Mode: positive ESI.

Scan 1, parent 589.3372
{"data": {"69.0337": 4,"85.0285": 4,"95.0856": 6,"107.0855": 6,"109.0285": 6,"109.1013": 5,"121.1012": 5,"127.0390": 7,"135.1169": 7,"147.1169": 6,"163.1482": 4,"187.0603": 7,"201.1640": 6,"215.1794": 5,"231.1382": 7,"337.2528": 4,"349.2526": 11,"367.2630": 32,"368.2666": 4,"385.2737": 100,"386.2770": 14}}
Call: Ion C33H49O9+, likely [M+H]+ of C33H48O9; structure open. Confidence 0.91. Eluted at 5.3 min.
Annotated peaks: 69.0337 = C4H5O+ | 85.0285 = C4H5O2+ | 95.0856 = C7H11+ | 107.0855 = C8H11+ | 109.0285 = C6H5O2+ | 109.1013 = C8H13+ | 121.1012 = C9H13+ | 127.0390 = C6H7O3+ | 135.1169 = C10H15+ | 147.1169 = C11H15+ | 163.1482 = C12H19+ | 187.0603 = C8H11O5+ | 201.1640 = C15H21+ | 215.1794 = C16H23+ | 231.1382 = C15H19O2+ | 337.2528 = C24H33O+ | 349.2526 = C25H33O+ | 367.2630 = C25H35O2+ | 385.2737 = C25H37O3+

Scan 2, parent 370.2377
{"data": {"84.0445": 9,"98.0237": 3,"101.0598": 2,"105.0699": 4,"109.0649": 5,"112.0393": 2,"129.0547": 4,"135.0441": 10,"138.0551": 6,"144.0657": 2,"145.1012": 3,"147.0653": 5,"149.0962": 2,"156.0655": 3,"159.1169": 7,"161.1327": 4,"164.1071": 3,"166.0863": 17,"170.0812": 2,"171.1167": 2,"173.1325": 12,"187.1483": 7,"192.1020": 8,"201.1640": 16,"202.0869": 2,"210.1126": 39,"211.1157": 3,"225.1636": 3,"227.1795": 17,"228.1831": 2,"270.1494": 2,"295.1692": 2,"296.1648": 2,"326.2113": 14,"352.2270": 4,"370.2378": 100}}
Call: Composition C23H32NO3+; not identified further. Confidence 0.93. Eluted at 5.1 min.
Annotated peaks: 84.0445 = C4H6NO+ | 98.0237 = C4H4NO2+ | 101.0598 = C5H9O2+ | 105.0699 = C8H9+ | 109.0649 = C7H9O+ | 112.0393 = C5H6NO2+ | 129.0547 = C6H9O3+ | 135.0441 = C8H7O2+ | 138.0551 = C7H8NO2+ | 144.0657 = C6H10NO3+ | 145.1012 = C11H13+ | 149.0962 = C10H13O+ | 156.0655 = C7H10NO3+ | 159.1169 = C12H15+ | 161.1327 = C12H17+ | 164.1071 = C10H14NO+ | 166.0863 = C9H12NO2+ | 170.0812 = C8H12NO3+ | 171.1167 = C13H15+ | 173.1325 = C13H17+ | 187.1483 = C14H19+ | 192.1020 = C11H14NO2+ | 201.1640 = C15H21+ | 202.0869 = C12H12NO2+ | 210.1126 = C11H16NO3+ | 225.1636 = C17H21+ | 227.1795 = C17H23+ | 270.1494 = C17H20NO2+ | 295.1692 = C20H23O2+ (loss of C3H9NO) | 296.1648 = C19H22NO2+ (loss of C4H10O) | 326.2113 = C21H28NO2+ (loss of C2H4O) | 352.2270 = C23H30NO2+ (loss of H2O) | 370.2378 = C23H32NO3+ precursor

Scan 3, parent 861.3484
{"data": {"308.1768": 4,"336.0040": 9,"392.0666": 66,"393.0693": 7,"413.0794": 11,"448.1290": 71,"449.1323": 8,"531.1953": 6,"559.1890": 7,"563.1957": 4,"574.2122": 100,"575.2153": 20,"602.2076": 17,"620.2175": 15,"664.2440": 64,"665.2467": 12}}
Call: No annotation. Eluted at 5.2 min.

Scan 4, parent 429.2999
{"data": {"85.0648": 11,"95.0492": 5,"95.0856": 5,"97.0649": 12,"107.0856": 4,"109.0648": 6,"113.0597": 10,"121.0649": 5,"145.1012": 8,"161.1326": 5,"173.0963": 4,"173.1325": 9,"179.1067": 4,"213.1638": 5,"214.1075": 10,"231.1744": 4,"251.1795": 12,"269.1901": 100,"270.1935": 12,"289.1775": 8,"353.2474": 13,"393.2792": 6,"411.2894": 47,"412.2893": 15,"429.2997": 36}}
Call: Composition C27H41O4+; not identified further. Confidence 1.00. Eluted at 5.3 min.
Annotated peaks: 85.0648 = C5H9O+ | 95.0492 = C6H7O+ | 95.0856 = C7H11+ | 97.0649 = C6H9O+ | 107.0856 = C8H11+ | 109.0648 = C7H9O+ | 113.0597 = C6H9O2+ | 121.0649 = C8H9O+ | 145.1012 = C11H13+ | 161.1326 = C12H17+ | 173.0963 = C12H13O+ | 173.1325 = C13H17+ | 179.1067 = C11H15O2+ | 213.1638 = C16H21+ | 231.1744 = C16H23O+ | 251.1795 = C19H23+ | 269.1901 = C19H25O+ | 353.2474 = C24H33O2+ (loss of C3H8O2) | 393.2792 = C27H37O2+ (loss of 2 H2O) | 411.2894 = C27H39O3+ (loss of H2O) | 429.2997 = C27H41O4+ precursor

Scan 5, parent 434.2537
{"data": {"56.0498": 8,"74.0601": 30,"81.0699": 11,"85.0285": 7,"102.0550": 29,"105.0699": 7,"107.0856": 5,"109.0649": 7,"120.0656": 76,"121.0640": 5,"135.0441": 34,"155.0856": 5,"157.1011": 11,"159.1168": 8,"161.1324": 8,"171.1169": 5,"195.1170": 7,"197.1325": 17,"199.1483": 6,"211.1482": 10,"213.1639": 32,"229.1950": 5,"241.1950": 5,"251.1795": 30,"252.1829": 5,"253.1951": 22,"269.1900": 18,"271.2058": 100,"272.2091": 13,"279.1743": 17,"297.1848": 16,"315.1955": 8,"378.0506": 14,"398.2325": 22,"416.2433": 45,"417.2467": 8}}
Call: Ion C24H36NO6+, likely [M+H]+ of C24H35NO6; structure open. Confidence 0.89. Eluted at 5.3 min.
Annotated peaks: 56.0498 = C3H6N+ | 74.0601 = C3H8NO+ | 81.0699 = C6H9+ | 85.0285 = C4H5O2+ | 102.0550 = C4H8NO2+ | 105.0699 = C8H9+ | 107.0856 = C8H11+ | 109.0649 = C7H9O+ | 120.0656 = C4H10NO3+ | 121.0640 = C8H9O+ | 135.0441 = C8H7O2+ | 155.0856 = C12H11+ | 157.1011 = C12H13+ | 159.1168 = C12H15+ | 161.1324 = C12H17+ | 171.1169 = C13H15+ | 195.1170 = C15H15+ | 197.1325 = C15H17+ | 199.1483 = C15H19+ | 211.1482 = C16H19+ | 213.1639 = C16H21+ | 229.1950 = C17H25+ | 241.1950 = C18H25+ | 251.1795 = C19H23+ | 253.1951 = C19H25+ | 269.1900 = C19H25O+ | 271.2058 = C19H27O+ | 297.1848 = C20H25O2+ | 315.1955 = C20H27O3+ | 398.2325 = C24H32NO4+ (loss of 2 H2O) | 416.2433 = C24H34NO5+ (loss of H2O)

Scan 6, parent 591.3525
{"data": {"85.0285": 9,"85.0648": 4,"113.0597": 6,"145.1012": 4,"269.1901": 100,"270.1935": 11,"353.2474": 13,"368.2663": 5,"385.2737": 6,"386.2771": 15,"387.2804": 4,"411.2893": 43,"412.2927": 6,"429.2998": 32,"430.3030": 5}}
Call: Ion C33H51O9+, likely [M+H]+ of C33H50O9; structure open. Class: Steroids and steroid derivatives. Confidence 0.98. Eluted at 5.3 min.
Annotated peaks: 85.0285 = C4H5O2+ | 85.0648 = C5H9O+ | 113.0597 = C6H9O2+ | 145.1012 = C11H13+ | 269.1901 = C19H25O+ | 353.2474 = C24H33O2+ | 385.2737 = C25H37O3+ | 411.2893 = C27H39O3+ | 429.2998 = C27H41O4+

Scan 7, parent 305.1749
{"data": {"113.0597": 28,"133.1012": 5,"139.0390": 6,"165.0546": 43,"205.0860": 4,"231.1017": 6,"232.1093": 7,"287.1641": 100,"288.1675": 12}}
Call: Composition C18H25O4+; not identified further. Confidence 1.00. Eluted at 5.3 min.
Annotated peaks: 113.0597 = C6H9O2+ | 133.1012 = C10H13+ | 139.0390 = C7H7O3+ | 165.0546 = C9H9O3+ | 205.0860 = C12H13O3+ | 231.1017 = C14H15O3+ (loss of C4H10O) | 287.1641 = C18H23O3+ (loss of H2O)

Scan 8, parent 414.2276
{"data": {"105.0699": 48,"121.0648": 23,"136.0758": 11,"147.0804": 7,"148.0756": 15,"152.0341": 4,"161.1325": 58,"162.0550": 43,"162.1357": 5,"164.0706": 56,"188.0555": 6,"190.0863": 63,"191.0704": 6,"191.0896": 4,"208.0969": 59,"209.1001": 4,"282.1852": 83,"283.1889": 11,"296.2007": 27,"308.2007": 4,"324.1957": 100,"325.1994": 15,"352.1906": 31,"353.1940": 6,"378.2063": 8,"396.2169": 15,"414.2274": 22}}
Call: Composition C24H32NO5+; not identified further. Confidence 0.99. Eluted at 5.2 min.
Annotated peaks: 105.0699 = C8H9+ | 121.0648 = C8H9O+ | 136.0758 = C8H10NO+ | 147.0804 = C10H11O+ | 148.0756 = C9H10NO+ | 152.0341 = C7H6NO3+ | 161.1325 = C12H17+ | 162.0550 = C9H8NO2+ | 164.0706 = C9H10NO2+ | 188.0555 = C7H10NO5+ | 190.0863 = C11H12NO2+ | 191.0704 = C11H11O3+ | 208.0969 = C11H14NO3+ | 282.1852 = C19H24NO+ | 296.2007 = C20H26NO+ | 308.2007 = C21H26NO+ | 324.1957 = C21H26NO2+ (loss of C3H6O3) | 352.1906 = C22H26NO3+ (loss of C2H6O2) | 378.2063 = C24H28NO3+ (loss of 2 H2O) | 396.2169 = C24H30NO4+ (loss of H2O) | 414.2274 = C24H32NO5+ precursor

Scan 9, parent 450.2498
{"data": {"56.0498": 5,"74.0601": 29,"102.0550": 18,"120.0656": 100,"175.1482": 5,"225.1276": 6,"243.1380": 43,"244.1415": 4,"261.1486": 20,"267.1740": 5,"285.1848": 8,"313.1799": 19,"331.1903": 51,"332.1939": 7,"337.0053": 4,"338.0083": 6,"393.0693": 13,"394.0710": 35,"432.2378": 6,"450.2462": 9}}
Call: Ion C24H36NO7+, likely [M+H]+ of C24H35NO7; structure open. Confidence 0.93. Eluted at 5.1 min.
Annotated peaks: 56.0498 = C3H6N+ | 74.0601 = C3H8NO+ | 102.0550 = C4H8NO2+ | 120.0656 = C4H10NO3+ | 175.1482 = C13H19+ | 225.1276 = C16H17O+ | 243.1380 = C16H19O2+ | 261.1486 = C16H21O3+ | 267.1740 = C19H23O+ | 285.1848 = C19H25O2+ | 313.1799 = C20H25O3+ | 331.1903 = C20H27O4+ | 432.2378 = C24H34NO6+ (loss of H2O) | 450.2462 = C24H36NO7+ precursor

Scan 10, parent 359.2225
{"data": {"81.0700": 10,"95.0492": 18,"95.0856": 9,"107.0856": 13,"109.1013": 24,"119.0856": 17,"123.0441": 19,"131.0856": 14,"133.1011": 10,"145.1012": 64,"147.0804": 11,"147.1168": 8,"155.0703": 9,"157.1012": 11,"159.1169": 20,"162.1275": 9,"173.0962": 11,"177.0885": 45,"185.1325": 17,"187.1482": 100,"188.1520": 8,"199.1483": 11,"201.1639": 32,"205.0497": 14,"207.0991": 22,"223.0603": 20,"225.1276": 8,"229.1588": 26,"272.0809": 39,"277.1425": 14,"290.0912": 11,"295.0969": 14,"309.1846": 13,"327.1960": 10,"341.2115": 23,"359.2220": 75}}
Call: Composition C22H31O4+; not identified further. Confidence 1.00. Eluted at 5.1 min.
Annotated peaks: 81.0700 = C6H9+ | 95.0492 = C6H7O+ | 95.0856 = C7H11+ | 107.0856 = C8H11+ | 109.1013 = C8H13+ | 119.0856 = C9H11+ | 123.0441 = C7H7O2+ | 131.0856 = C10H11+ | 133.1011 = C10H13+ | 145.1012 = C11H13+ | 147.0804 = C10H11O+ | 147.1168 = C11H15+ | 155.0703 = C8H11O3+ | 157.1012 = C12H13+ | 159.1169 = C12H15+ | 173.0962 = C12H13O+ | 185.1325 = C14H17+ | 187.1482 = C14H19+ | 199.1483 = C15H19+ | 201.1639 = C15H21+ | 205.0497 = C11H9O4+ | 225.1276 = C16H17O+ | 229.1588 = C16H21O+ | 277.1425 = C16H21O4+ (loss of C6H10) | 309.1846 = C21H25O2+ (loss of CH6O2) | 327.1960 = C21H27O3+ (loss of CH4O) | 341.2115 = C22H29O3+ (loss of H2O) | 359.2220 = C22H31O4+ precursor

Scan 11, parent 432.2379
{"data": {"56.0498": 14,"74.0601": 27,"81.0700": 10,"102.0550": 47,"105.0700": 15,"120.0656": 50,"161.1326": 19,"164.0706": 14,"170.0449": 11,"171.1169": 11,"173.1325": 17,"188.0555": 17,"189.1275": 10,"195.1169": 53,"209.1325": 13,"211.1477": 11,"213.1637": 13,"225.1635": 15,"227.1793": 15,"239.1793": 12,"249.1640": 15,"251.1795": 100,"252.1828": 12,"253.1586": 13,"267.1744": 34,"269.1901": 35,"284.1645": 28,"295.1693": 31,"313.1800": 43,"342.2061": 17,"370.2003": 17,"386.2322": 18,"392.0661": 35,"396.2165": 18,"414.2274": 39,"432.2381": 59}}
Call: Composition C24H34NO6+; not identified further. Confidence 0.98. Eluted at 5.2 min.
Annotated peaks: 56.0498 = C3H6N+ | 74.0601 = C3H8NO+ | 81.0700 = C6H9+ | 102.0550 = C4H8NO2+ | 105.0700 = C8H9+ | 120.0656 = C4H10NO3+ | 161.1326 = C12H17+ | 164.0706 = C9H10NO2+ | 170.0449 = C7H8NO4+ | 171.1169 = C13H15+ | 173.1325 = C13H17+ | 188.0555 = C7H10NO5+ | 189.1275 = C13H17O+ | 195.1169 = C15H15+ | 209.1325 = C16H17+ | 211.1477 = C16H19+ | 213.1637 = C16H21+ | 225.1635 = C17H21+ | 227.1793 = C17H23+ | 239.1793 = C18H23+ | 249.1640 = C19H21+ | 251.1795 = C19H23+ | 253.1586 = C18H21O+ | 267.1744 = C19H23O+ | 269.1901 = C19H25O+ | 284.1645 = C18H22NO2+ | 295.1693 = C20H23O2+ | 313.1800 = C20H25O3+ | 342.2061 = C21H28NO3+ (loss of C3H6O3) | 370.2003 = C22H28NO4+ (loss of C2H6O2) | 386.2322 = C23H32NO4+ (loss of CH2O2) | 396.2165 = C24H30NO4+ (loss of 2 H2O) | 414.2274 = C24H32NO5+ (loss of H2O) | 432.2381 = C24H34NO6+ precursor

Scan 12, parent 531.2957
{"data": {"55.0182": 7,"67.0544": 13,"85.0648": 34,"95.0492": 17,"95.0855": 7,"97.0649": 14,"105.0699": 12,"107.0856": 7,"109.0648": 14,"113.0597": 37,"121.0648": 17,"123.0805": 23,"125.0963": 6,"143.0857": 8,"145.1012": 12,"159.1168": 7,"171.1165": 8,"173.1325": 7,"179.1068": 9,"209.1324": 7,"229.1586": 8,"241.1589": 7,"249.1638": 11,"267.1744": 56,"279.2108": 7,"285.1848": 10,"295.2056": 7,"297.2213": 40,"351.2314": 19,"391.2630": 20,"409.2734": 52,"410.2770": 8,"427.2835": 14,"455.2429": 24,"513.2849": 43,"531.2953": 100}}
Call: Composition C30H43O8+; not identified further. Confidence 0.98. Eluted at 5.1 min.
Annotated peaks: 55.0182 = C3H3O+ | 67.0544 = C5H7+ | 85.0648 = C5H9O+ | 95.0492 = C6H7O+ | 95.0855 = C7H11+ | 97.0649 = C6H9O+ | 105.0699 = C8H9+ | 107.0856 = C8H11+ | 109.0648 = C7H9O+ | 113.0597 = C6H9O2+ | 121.0648 = C8H9O+ | 123.0805 = C8H11O+ | 125.0963 = C8H13O+ | 143.0857 = C11H11+ | 145.1012 = C11H13+ | 159.1168 = C12H15+ | 171.1165 = C13H15+ | 173.1325 = C13H17+ | 179.1068 = C11H15O2+ | 209.1324 = C16H17+ | 229.1586 = C16H21O+ | 241.1589 = C17H21O+ | 249.1638 = C19H21+ | 267.1744 = C19H23O+ | 279.2108 = C21H27+ | 285.1848 = C19H25O2+ | 295.2056 = C21H27O+ | 297.2213 = C21H29O+ | 351.2314 = C24H31O2+ | 391.2630 = C27H35O2+ | 409.2734 = C27H37O3+ | 427.2835 = C27H39O4+ | 455.2429 = C27H35O6+ (loss of C3H8O2) | 513.2849 = C30H41O7+ (loss of H2O) | 531.2953 = C30H43O8+ precursor

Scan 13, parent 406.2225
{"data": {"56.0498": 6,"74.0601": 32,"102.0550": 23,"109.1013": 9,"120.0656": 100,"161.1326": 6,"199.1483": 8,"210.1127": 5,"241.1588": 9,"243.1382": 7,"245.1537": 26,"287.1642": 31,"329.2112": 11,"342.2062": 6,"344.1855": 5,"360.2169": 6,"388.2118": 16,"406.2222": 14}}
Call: Ion C22H32NO6+, likely [M+H]+ of C22H31NO6; structure open. Class: Carboxylic acids and derivatives. Confidence 0.78. Eluted at 5.2 min.
Annotated peaks: 56.0498 = C3H6N+ | 74.0601 = C3H8NO+ | 102.0550 = C4H8NO2+ | 109.1013 = C8H13+ | 120.0656 = C4H10NO3+ | 161.1326 = C12H17+ | 199.1483 = C15H19+ | 210.1127 = C11H16NO3+ | 241.1588 = C17H21O+ | 243.1382 = C16H19O2+ | 245.1537 = C16H21O2+ | 287.1642 = C18H23O3+ | 329.2112 = C21H29O3+ (loss of CH3NO3) | 342.2062 = C21H28NO3+ (loss of CH2O2 + H2O) | 344.1855 = C20H26NO4+ (loss of C2H6O2) | 360.2169 = C21H30NO4+ (loss of CH2O2) | 388.2118 = C22H30NO5+ (loss of H2O) | 406.2222 = C22H32NO6+ precursor

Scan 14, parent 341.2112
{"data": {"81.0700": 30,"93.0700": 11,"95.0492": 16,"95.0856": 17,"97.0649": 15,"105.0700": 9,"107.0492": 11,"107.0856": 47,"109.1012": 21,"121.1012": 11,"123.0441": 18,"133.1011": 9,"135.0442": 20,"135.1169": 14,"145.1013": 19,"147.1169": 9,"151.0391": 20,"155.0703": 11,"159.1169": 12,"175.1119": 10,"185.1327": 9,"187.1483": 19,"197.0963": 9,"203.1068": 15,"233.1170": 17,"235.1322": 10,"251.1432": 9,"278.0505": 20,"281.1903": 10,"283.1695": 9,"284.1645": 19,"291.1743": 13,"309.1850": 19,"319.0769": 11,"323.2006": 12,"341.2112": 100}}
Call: Composition C22H29O3+; not identified further. Confidence 1.00. Eluted at 5.2 min.
Annotated peaks: 81.0700 = C6H9+ | 93.0700 = C7H9+ | 95.0492 = C6H7O+ | 95.0856 = C7H11+ | 97.0649 = C6H9O+ | 105.0700 = C8H9+ | 107.0492 = C7H7O+ | 107.0856 = C8H11+ | 109.1012 = C8H13+ | 121.1012 = C9H13+ | 123.0441 = C7H7O2+ | 133.1011 = C10H13+ | 135.0442 = C8H7O2+ | 135.1169 = C10H15+ | 145.1013 = C11H13+ | 147.1169 = C11H15+ | 151.0391 = C8H7O3+ | 155.0703 = C8H11O3+ | 159.1169 = C12H15+ | 175.1119 = C12H15O+ | 185.1327 = C14H17+ | 187.1483 = C14H19+ | 197.0963 = C14H13O+ | 203.1068 = C13H15O2+ | 233.1170 = C14H17O3+ | 235.1322 = C14H19O3+ | 251.1432 = C18H19O+ (loss of C4H10O2) | 281.1903 = C20H25O+ (loss of C2H4O2) | 283.1695 = C19H23O2+ (loss of C3H6O) | 291.1743 = C21H23O+ (loss of CH6O2) | 309.1850 = C21H25O2+ (loss of CH4O) | 323.2006 = C22H27O2+ (loss of H2O) | 341.2112 = C22H29O3+ precursor

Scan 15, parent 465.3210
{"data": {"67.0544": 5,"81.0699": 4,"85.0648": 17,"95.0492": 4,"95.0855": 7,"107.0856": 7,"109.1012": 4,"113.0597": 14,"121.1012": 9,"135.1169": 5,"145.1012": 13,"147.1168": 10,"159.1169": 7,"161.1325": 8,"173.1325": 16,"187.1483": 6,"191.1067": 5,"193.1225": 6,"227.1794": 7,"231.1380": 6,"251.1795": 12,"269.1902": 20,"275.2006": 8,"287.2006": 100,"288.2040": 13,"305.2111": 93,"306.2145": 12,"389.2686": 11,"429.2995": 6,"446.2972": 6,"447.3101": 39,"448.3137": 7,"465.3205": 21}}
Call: Composition C27H45O6+; not identified further. Confidence 1.00. Eluted at 5.1 min.
Annotated peaks: 67.0544 = C5H7+ | 81.0699 = C6H9+ | 85.0648 = C5H9O+ | 95.0492 = C6H7O+ | 95.0855 = C7H11+ | 107.0856 = C8H11+ | 109.1012 = C8H13+ | 113.0597 = C6H9O2+ | 121.1012 = C9H13+ | 135.1169 = C10H15+ | 145.1012 = C11H13+ | 147.1168 = C11H15+ | 159.1169 = C12H15+ | 161.1325 = C12H17+ | 173.1325 = C13H17+ | 187.1483 = C14H19+ | 191.1067 = C12H15O2+ | 193.1225 = C12H17O2+ | 227.1794 = C17H23+ | 231.1380 = C15H19O2+ | 251.1795 = C19H23+ | 275.2006 = C18H27O2+ | 287.2006 = C19H27O2+ | 305.2111 = C19H29O3+ | 389.2686 = C24H37O4+ (loss of C3H8O2) | 429.2995 = C27H41O4+ (loss of 2 H2O) | 447.3101 = C27H43O5+ (loss of H2O) | 465.3205 = C27H45O6+ precursor

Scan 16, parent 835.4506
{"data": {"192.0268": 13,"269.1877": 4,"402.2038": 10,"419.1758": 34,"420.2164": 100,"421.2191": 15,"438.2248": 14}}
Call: Unassigned. Eluted at 5.0 min.

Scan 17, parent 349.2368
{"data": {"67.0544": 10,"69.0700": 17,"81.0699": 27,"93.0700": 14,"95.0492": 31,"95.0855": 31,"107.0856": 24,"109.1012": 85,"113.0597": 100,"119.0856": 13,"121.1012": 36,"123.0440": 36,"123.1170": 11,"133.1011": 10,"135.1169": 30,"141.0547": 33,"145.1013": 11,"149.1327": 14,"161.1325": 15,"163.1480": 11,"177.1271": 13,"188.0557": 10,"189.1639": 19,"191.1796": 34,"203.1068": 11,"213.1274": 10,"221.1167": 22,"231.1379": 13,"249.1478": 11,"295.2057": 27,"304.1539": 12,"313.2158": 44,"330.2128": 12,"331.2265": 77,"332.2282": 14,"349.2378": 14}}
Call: Composition C21H33O4+; not identified further. Class: Prenol lipids. Confidence 1.00. Eluted at 5.1 min.
Annotated peaks: 67.0544 = C5H7+ | 69.0700 = C5H9+ | 81.0699 = C6H9+ | 93.0700 = C7H9+ | 95.0492 = C6H7O+ | 95.0855 = C7H11+ | 107.0856 = C8H11+ | 109.1012 = C8H13+ | 113.0597 = C6H9O2+ | 119.0856 = C9H11+ | 121.1012 = C9H13+ | 123.0440 = C7H7O2+ | 123.1170 = C9H15+ | 133.1011 = C10H13+ | 135.1169 = C10H15+ | 141.0547 = C7H9O3+ | 145.1013 = C11H13+ | 149.1327 = C11H17+ | 161.1325 = C12H17+ | 163.1480 = C12H19+ | 177.1271 = C12H17O+ | 189.1639 = C14H21+ | 191.1796 = C14H23+ | 203.1068 = C13H15O2+ | 221.1167 = C13H17O3+ | 231.1379 = C15H19O2+ | 249.1478 = C15H21O3+ | 295.2057 = C21H27O+ (loss of 3 H2O) | 313.2158 = C21H29O2+ (loss of 2 H2O) | 331.2265 = C21H31O3+ (loss of H2O) | 349.2378 = C21H33O4+ precursor

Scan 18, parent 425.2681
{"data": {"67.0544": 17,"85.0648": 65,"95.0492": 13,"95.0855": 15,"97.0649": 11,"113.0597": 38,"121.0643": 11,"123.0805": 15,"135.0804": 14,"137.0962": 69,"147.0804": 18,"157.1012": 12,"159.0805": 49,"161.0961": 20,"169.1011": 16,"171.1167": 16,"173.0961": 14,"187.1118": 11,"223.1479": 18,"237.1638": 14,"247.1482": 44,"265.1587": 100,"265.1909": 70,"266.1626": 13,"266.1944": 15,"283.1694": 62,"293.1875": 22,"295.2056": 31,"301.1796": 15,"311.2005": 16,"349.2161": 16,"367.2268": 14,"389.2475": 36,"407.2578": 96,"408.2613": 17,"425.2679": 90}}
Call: Composition C27H37O4+; not identified further. Confidence 1.00. Eluted at 5.0 min.
Annotated peaks: 67.0544 = C5H7+ | 85.0648 = C5H9O+ | 95.0492 = C6H7O+ | 95.0855 = C7H11+ | 97.0649 = C6H9O+ | 113.0597 = C6H9O2+ | 121.0643 = C8H9O+ | 123.0805 = C8H11O+ | 135.0804 = C9H11O+ | 137.0962 = C9H13O+ | 147.0804 = C10H11O+ | 157.1012 = C12H13+ | 159.0805 = C11H11O+ | 161.0961 = C11H13O+ | 169.1011 = C13H13+ | 171.1167 = C13H15+ | 173.0961 = C12H13O+ | 187.1118 = C13H15O+ | 223.1479 = C17H19+ | 237.1638 = C18H21+ | 247.1482 = C19H19+ | 265.1587 = C19H21O+ | 283.1694 = C19H23O2+ | 295.2056 = C21H27O+ | 301.1796 = C19H25O3+ | 311.2005 = C21H27O2+ | 349.2161 = C24H29O2+ (loss of C3H8O2) | 367.2268 = C24H31O3+ (loss of C3H6O) | 389.2475 = C27H33O2+ (loss of 2 H2O) | 407.2578 = C27H35O3+ (loss of H2O) | 425.2679 = C27H37O4+ precursor

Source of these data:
Source: Alternaria
MS platform: Q Exactive
Extract: ethyl acetate
Time: 3 weeks
Method: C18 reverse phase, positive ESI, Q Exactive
Material: fungal culture extract
Dataset: Chemical and Genetic Fungal Diversity
Keywords: LCMS, ALTERNARIA
